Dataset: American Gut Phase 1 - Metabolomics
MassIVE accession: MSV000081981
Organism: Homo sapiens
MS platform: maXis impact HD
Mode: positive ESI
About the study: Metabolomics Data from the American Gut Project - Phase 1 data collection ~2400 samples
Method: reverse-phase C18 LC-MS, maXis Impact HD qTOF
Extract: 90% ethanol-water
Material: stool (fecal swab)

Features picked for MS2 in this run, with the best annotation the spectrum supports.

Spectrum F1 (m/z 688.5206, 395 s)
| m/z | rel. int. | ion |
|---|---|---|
| 688.5219 | 100 | C34H74NO12+ (precursor) |
| 133.0864 | 16 |  |
| 89.0593 | 15 | C4H9O2+ |
| 671.4978 | 10 |  |
| 177.1117 | 6 | C8H17O4+ |
| 672.4929 | 4 |  |
| 85.1002 | 2 | C6H13+ |
| 169.1934 | 2 | C12H25+ |
| 113.1315 | 2 | C8H17+ |
| 685.4014 | 2 |  |
| 131.0712 | 2 |  |
| 221.1345 | 2 |  |
| 686.4068 | 2 |  |
| 301.2730 | 1 | C18H37O3+ |
| 627.4731 | 1 |  |
| 99.1144 | 1 |  |
| 87.0417 | 1 |  |
| 685.4528 | 1 |  |
What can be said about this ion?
The ion is C34H74NO12+. Class: Organooxygen compounds.

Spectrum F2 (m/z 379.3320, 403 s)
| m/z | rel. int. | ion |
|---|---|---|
| 379.3305 | 100 | C23H43N2O2+ (precursor) |
| 361.3210 | 79 | C23H41N2O+ loss of H2O |
| 165.1017 | 36 | C9H13N2O+ |
| 362.3259 | 14 |  |
| 166.1076 | 10 |  |
| 147.0911 | 5 | C9H11N2+ |
| 377.3150 | 5 |  |
| 89.0588 | 3 |  |
| 195.1246 | 3 |  |
| 361.2738 | 3 |  |
| 193.1290 | 3 |  |
What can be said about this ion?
Precursor ion composition C23H43N2O2+; no structure assigned.

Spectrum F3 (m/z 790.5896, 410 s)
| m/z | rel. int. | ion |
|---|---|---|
| 790.5883 | 100 | C39H84NO14+ (precursor) |
| 89.0592 | 28 | C4H9O2+ |
| 133.0849 | 20 | C6H13O3+ |
| 177.1112 | 10 | C8H17O4+ |
| 773.5671 | 9 |  |
| 774.5621 | 4 |  |
| 117.0888 | 4 |  |
| 87.0434 | 4 | C4H7O2+ |
| 113.1326 | 3 | C8H17+ |
| 315.2903 | 3 |  |
| 221.1379 | 2 | C10H21O5+ |
| 85.0995 | 2 | C6H13+ |
| 141.1605 | 2 |  |
| 271.2625 | 2 | C17H35O2+ |
| 99.1156 | 2 | C7H15+ |
| 131.0690 | 2 | C6H11O3+ |
| 127.1464 | 1 | C9H19+ |
| 183.2105 | 1 | C13H27+ |
What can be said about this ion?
Ion C39H84NO14+, likely [M+NH4]+ of C39H80O14; structure open.
Structure candidates for C39H80O14 [M+NH4]+, most likely first: CCCCCCCCCCCCCOCCOCCOCCOCCOCCOCCOCCOCCOCCOCCOCCOCCOCCO: 0.37 | CC(C)CCCCCCCCCCOCCOCCOCCOCCOCCOCCOCCOCCOCCOCCOCCOCCOCCO: 0.06 | none of these: 0.57

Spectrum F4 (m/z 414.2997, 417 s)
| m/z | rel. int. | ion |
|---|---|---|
| 414.2989 | 100 | C26H40NO3+ (precursor) |
| 76.0387 | 66 | C2H6NO2+ |
| 339.2667 | 45 | C24H35O+ loss of C2H5NO2 |
| 321.2575 | 26 | C24H33+ loss of C2H7NO3 |
| 81.0684 | 13 | C6H9+ |
| 157.1000 | 13 | C12H13+ |
| 340.2726 | 10 |  |
| 145.1005 | 10 | C11H13+ |
| 85.0636 | 9 | C5H9O+ |
| 213.1613 | 8 | C16H21+ |
| 322.2614 | 7 |  |
| 159.1155 | 6 | C12H15+ |
| 147.1162 | 6 | C11H15+ |
| 211.1497 | 5 |  |
| 131.0842 | 5 | C10H11+ |
| 175.1473 | 5 | C13H19+ |
| 227.1786 | 5 | C17H23+ |
| 197.1315 | 4 | C15H17+ |
Identity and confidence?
The ion is C26H40NO3+.

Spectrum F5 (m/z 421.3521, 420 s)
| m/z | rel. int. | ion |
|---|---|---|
| 89.0588 | 100 |  |
| 421.3517 | 81 | C23H49O6+ (precursor) |
| 239.1493 | 78 |  |
| 133.0856 | 73 |  |
| 177.1120 | 28 |  |
| 271.2648 | 16 |  |
| 85.1000 | 12 | C6H13+ |
| 99.1164 | 11 | C7H15+ |
| 240.1514 | 10 |  |
| 90.0629 | 9 |  |
| 141.1636 | 8 | C10H21+ |
| 227.2343 | 8 | C15H31O+ |
| 195.1183 | 8 |  |
| 315.2945 | 8 |  |
| 127.1473 | 7 | C9H19+ |
| 113.1299 | 7 |  |
| 183.2038 | 6 |  |
| 377.3270 | 6 |  |
Which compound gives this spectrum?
Ion C23H49O6+, likely [M+H]+ of C23H48O6; structure open.
Structure candidates for C23H48O6 [M+H]+, most likely first: 2-[2-[2-[2-(2-tridecoxyethoxy)ethoxy]ethoxy]ethoxy]ethanol, CCCCCCCCCCCCCOCCOCCOCCOCCOCCO: 0.46 | CC(C)CC(C)CC(C)CC(C)COCCOCCOCCOCCOCCO: 0.04 | CC(C)CC(C)CCCC(C)CCOCCOCCOCCOCCOCCO: 0.03 | none of these: 0.47

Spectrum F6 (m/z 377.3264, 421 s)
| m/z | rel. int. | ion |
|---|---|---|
| 377.3245 | 100 | C21H45O5+ (precursor) |
| 195.1220 | 84 | C8H19O5+ |
| 89.0587 | 83 |  |
| 133.0830 | 41 |  |
| 85.1001 | 17 | C6H13+ |
| 177.1086 | 14 |  |
| 107.0704 | 11 | C4H11O3+ |
| 127.1463 | 9 | C9H19+ |
| 151.0952 | 6 | C6H15O4+ |
| 99.1163 | 5 | C7H15+ |
| 111.1152 | 5 | C8H15+ |
| 113.1312 | 5 | C8H17+ |
| 183.1945 | 4 |  |
| 361.3243 | 4 |  |
| 271.2500 | 4 |  |
| 260.9759 | 3 |  |
| 165.0981 | 3 |  |
| 359.3201 | 3 |  |
Identity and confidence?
Ion C21H45O5+, likely [M+H]+ of C21H44O5; structure open.
Structure candidates for C21H44O5 [M+H]+, most likely first: 2-[2-[2-(2-tridecoxyethoxy)ethoxy]ethoxy]ethanol, CCCCCCCCCCCCCOCCOCCOCCOCCO: 0.43 | 2-[2-[2-[2-(11-methyldodecoxy)ethoxy]ethoxy]ethoxy]ethanol, CC(C)CCCCCCCCCCOCCOCCOCCOCCO: 0.05 | none of these: 0.52

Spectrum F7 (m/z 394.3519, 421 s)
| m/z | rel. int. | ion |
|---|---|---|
| 377.3260 | 100 | C21H45O5+ loss of NH3 |
| 195.1214 | 35 | C8H19O5+ |
| 89.0603 | 19 |  |
| 133.0851 | 17 |  |
| 378.3280 | 15 |  |
| 85.1006 | 4 | C6H13+ |
| 271.2618 | 3 |  |
Which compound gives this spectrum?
Ion C21H48NO5+, likely [M+NH4]+ of C21H44O5; structure open.
Structure candidates for C21H44O5 [M+NH4]+, most likely first: 2-[2-[2-(2-tridecoxyethoxy)ethoxy]ethoxy]ethanol, CCCCCCCCCCCCCOCCOCCOCCOCCO: 0.26 | 2-[2-[2-[2-(11-methyldodecoxy)ethoxy]ethoxy]ethoxy]ethanol, CC(C)CCCCCCCCCCOCCOCCOCCOCCO: 0.03 | none of these: 0.71

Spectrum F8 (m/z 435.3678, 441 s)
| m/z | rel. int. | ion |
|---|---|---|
| 435.3684 | 100 | C24H51O6+ (precursor) |
| 239.1477 | 83 | C10H23O6+ |
| 89.0591 | 80 |  |
| 133.0847 | 62 |  |
| 98.9832 | 57 |  |
| 177.1102 | 18 |  |
| 85.1008 | 15 | C6H13+ |
| 152.0710 | 9 |  |
| 113.1333 | 8 |  |
| 241.2498 | 8 | C16H33O+ |
| 107.0662 | 7 |  |
| 195.1255 | 7 |  |
| 418.3653 | 7 |  |
| 134.0880 | 7 |  |
| 433.2937 | 7 |  |
| 329.3180 | 6 |  |
| 99.1189 | 6 |  |
| 285.2787 | 6 | C18H37O2+ |
Best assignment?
Ion C24H51O6+, likely [M+H]+ of C24H50O6; structure open.
Structure candidates for C24H50O6 [M+H]+, most likely first: CCCCCCCCCCCCCCOCCOCCOCCOCCOCCO: 0.47 | none of these: 0.53
